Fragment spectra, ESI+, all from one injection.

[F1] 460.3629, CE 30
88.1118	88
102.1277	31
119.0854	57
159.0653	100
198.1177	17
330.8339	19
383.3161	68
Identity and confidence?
Ion formula C25H50NO6+; adduct and structure open. Estimated probability 0.96. RT 19.1 min.
Peaks: 119.0854 = C9H11+ | 159.0653 = C7H11O4+

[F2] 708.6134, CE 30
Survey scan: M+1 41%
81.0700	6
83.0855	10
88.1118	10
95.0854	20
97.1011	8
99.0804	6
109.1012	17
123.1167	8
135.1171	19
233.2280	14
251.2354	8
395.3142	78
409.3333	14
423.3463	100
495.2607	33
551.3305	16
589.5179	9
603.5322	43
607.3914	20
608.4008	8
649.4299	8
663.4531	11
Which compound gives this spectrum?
C43H82NO6+; most likely C43H78O6 as [M+NH4]+. No structure assigned. Class: Glycerolipids. Estimated probability 0.95. RT 19.1 min.
Peaks: 81.0700 = C6H9+ | 83.0855 = C6H11+ | 95.0854 = C7H11+ | 97.1011 = C7H13+ | 99.0804 = C6H11O+ | 109.1012 = C8H13+ | 123.1167 = C9H15+ | 135.1171 = C10H15+ | 395.3142 = C24H43O4+ | 423.3463 = C26H47O4+ | 589.5179 = C38H69O4+ | 603.5322 = C39H71O4+

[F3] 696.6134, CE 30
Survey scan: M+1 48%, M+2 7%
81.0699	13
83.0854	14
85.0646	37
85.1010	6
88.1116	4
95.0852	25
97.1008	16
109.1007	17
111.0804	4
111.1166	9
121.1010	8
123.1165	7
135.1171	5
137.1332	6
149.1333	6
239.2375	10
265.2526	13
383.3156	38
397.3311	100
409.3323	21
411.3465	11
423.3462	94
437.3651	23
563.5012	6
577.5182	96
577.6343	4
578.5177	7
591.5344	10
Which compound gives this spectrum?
triacylglycerol; TG 39:1; C42H78O6; [M+NH4]+. RT 19.1 min.
Peaks: 81.0699 = C6H9+ | 83.0854 = C6H11+ | 85.0646 = C5H9O+ | 85.1010 = C6H13+ | 88.1116 = C5H14N+ | 95.0852 = C7H11+ | 97.1008 = C7H13+ | 109.1007 = C8H13+ | 111.0804 = C7H11O+ | 111.1166 = C8H15+ | 121.1010 = C9H13+ | 123.1165 = C9H15+ | 135.1171 = C10H15+ | 137.1332 = C10H17+ | 265.2526 = C18H33O+ | 383.3156 = C23H43O4+ | 397.3311 = C24H45O4+ | 411.3465 = C25H47O4+ | 423.3462 = C26H47O4+ | 563.5012 = C36H67O4+ | 577.5182 = C37H69O4+ | 591.5344 = C38H71O4+

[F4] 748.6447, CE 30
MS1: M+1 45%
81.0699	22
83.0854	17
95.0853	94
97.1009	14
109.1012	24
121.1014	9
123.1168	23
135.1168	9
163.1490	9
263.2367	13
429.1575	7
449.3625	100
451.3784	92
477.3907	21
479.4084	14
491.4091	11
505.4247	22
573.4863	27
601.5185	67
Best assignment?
Lipid: TG 43:3 (C46H82O6, [M+NH4]+). RT 19.0 min.
Peaks: 81.0699 = C6H9+ | 83.0854 = C6H11+ | 95.0853 = C7H11+ | 97.1009 = C7H13+ | 109.1012 = C8H13+ | 121.1014 = C9H13+ | 123.1168 = C9H15+ | 135.1168 = C10H15+ | 263.2367 = C18H31O+ | 449.3625 = C28H49O4+ | 451.3784 = C28H51O4+ | 479.4084 = C30H55O4+ | 491.4091 = C31H55O4+ | 505.4247 = C32H57O4+ | 573.4863 = C37H65O4+ | 601.5185 = C39H69O4+

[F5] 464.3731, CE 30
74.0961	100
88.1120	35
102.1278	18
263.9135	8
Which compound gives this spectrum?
Ion formula C28H50NO4+; adduct and structure open. Estimated probability 0.98. RT 19.1 min.
Peaks: 74.0961 = C4H12N+ | 88.1120 = C5H14N+ | 102.1278 = C6H16N+

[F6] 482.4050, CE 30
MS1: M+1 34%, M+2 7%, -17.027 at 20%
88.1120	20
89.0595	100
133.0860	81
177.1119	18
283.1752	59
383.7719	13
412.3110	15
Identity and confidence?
C25H56NO7+; most likely C25H52O7 as [M+NH4]+. No structure assigned. Class: Organooxygen compounds. Estimated probability 0.93. RT 19.1 min.
Possible structures for C25H52O7 [M+NH4]+ (probability): 28% CCCCCCCCCCCCCOCCOCCOCCOCCOCCOCCO | 6% CCCCCCCCCCCC(C)OCCOCCOCCOCCOCCOCCO (in silico) | 66% something else
Peaks: 283.1752 = C12H27O7+

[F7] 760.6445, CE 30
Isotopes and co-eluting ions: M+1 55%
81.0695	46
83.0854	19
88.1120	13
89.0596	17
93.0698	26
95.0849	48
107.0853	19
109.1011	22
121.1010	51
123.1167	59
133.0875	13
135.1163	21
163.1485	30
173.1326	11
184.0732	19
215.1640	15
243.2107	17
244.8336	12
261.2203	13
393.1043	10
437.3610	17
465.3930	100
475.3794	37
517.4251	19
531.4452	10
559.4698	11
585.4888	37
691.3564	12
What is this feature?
Ion formula C47H86NO6+; adduct and structure open. Class: Glycerolipids. Estimated probability 0.99. RT 19.1 min.
Peaks: 81.0695 = C6H9+ | 83.0854 = C6H11+ | 93.0698 = C7H9+ | 95.0849 = C7H11+ | 107.0853 = C8H11+ | 109.1011 = C8H13+ | 121.1010 = C9H13+ | 123.1167 = C9H15+ | 135.1163 = C10H15+ | 163.1485 = C12H19+ | 173.1326 = C13H17+ | 184.0732 = C9H12O4+• | 215.1640 = C12H23O3+ | 243.2107 = C18H27+ | 261.2203 = C18H29O+ | 437.3610 = C27H49O4+ | 465.3930 = C29H53O4+ | 517.4251 = C33H57O4+ | 559.4698 = C36H63O4+

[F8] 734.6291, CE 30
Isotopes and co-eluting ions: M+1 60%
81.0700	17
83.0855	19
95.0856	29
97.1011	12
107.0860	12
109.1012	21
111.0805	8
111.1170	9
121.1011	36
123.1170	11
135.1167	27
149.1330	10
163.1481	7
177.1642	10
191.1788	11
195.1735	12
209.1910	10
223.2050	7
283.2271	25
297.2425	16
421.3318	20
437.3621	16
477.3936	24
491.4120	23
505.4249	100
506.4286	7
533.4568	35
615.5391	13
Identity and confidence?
C45H84NO6+; most likely C45H80O6 as [M+NH4]+. No structure assigned. Class: Glycerolipids. Estimated probability 1.00. RT 19.1 min.
Peaks: 81.0700 = C6H9+ | 83.0855 = C6H11+ | 95.0856 = C7H11+ | 97.1011 = C7H13+ | 107.0860 = C8H11+ | 109.1012 = C8H13+ | 111.0805 = C7H11O+ | 111.1170 = C8H15+ | 121.1011 = C9H13+ | 123.1170 = C9H15+ | 135.1167 = C10H15+ | 149.1330 = C11H17+ | 163.1481 = C12H19+ | 177.1642 = C13H21+ | 191.1788 = C14H23+ | 195.1735 = C13H23O+ | 223.2050 = C15H27O+ | 283.2271 = C17H31O3+ | 297.2425 = C18H33O3+ | 437.3621 = C27H49O4+ | 477.3936 = C30H53O4+ | 505.4249 = C32H57O4+ | 533.4568 = C34H61O4+

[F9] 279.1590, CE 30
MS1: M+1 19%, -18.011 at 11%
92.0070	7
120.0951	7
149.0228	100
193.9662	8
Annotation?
Ion formula C16H23O4+; adduct and structure open. Class: Benzene and substituted derivatives. Estimated probability 0.91. RT 19.1 min.
Possible structures for C16H22O4 [M+H]+ (probability): 26% Dibutyl phthalate, CCCCOC(=O)c1ccccc1C(=O)OCCCC | 5% Octyl hydrogen phthalate, CCCCCCCCOC(=O)c1ccccc1C(=O)O | 5% Diisobutyl phthalate, CC(C)COC(=O)c1ccccc1C(=O)OCC(C)C | 64% something else
Peaks: 149.0228 = C8H5O3+

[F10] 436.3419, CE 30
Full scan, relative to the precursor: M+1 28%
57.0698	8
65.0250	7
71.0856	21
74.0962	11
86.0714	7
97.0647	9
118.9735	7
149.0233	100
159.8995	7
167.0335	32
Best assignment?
C26H46NO4+; most likely C26H42O4 as [M+NH4]+. No structure assigned. Class: Benzene and substituted derivatives. Estimated probability 0.94. RT 19.1 min.
Peaks: 57.0698 = C4H9+ | 71.0856 = C5H11+ | 97.0647 = C6H9O+ | 149.0233 = C8H5O3+ | 167.0335 = C8H7O4+

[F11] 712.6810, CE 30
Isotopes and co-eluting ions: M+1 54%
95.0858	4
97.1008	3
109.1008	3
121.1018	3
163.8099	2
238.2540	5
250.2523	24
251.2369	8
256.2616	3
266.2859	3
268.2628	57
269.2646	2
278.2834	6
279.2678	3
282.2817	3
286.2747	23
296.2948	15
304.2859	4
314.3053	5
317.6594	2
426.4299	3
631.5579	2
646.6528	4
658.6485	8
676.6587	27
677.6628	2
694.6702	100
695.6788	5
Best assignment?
C44H90NO5+; most likely C44H89NO5 as [M+H]+. No structure assigned. Class: Sphingolipids. Estimated probability 0.98. RT 19.1 min.
Peaks: 95.0858 = C7H11+ | 250.2523 = C17H32N+ | 251.2369 = C17H31O+ | 268.2628 = C17H34NO+ | 278.2834 = C19H36N+ | 296.2948 = C19H38NO+ | 314.3053 = C19H40NO2+ | 658.6485 = C44H84NO2+ loss of 3 H2O | 676.6587 = C44H86NO3+ loss of 2 H2O | 694.6702 = C44H88NO4+ loss of H2O

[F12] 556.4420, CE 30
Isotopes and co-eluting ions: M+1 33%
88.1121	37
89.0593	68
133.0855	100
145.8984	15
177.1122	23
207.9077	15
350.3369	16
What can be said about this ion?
Ion formula C28H62NO9+; adduct and structure open. Class: Organooxygen compounds. Estimated probability 1.00. RT 19.0 min.
Peaks: 89.0593 = C4H9O2+ | 133.0855 = C6H13O3+ | 177.1122 = C8H17O4+

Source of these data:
Organism: Caenorhabditis elegans
Instrument: Thermo Orbitrap ID-X Tribrid
Genotype: wild type
Material: whole worms (day 1 adults)
Time: day 1 adult
Method: positive mode lipidomics, C18
Medium: NGM plates with OP50, 51 mM NaCl
This injection: sample source: C.Elegans tissue
Data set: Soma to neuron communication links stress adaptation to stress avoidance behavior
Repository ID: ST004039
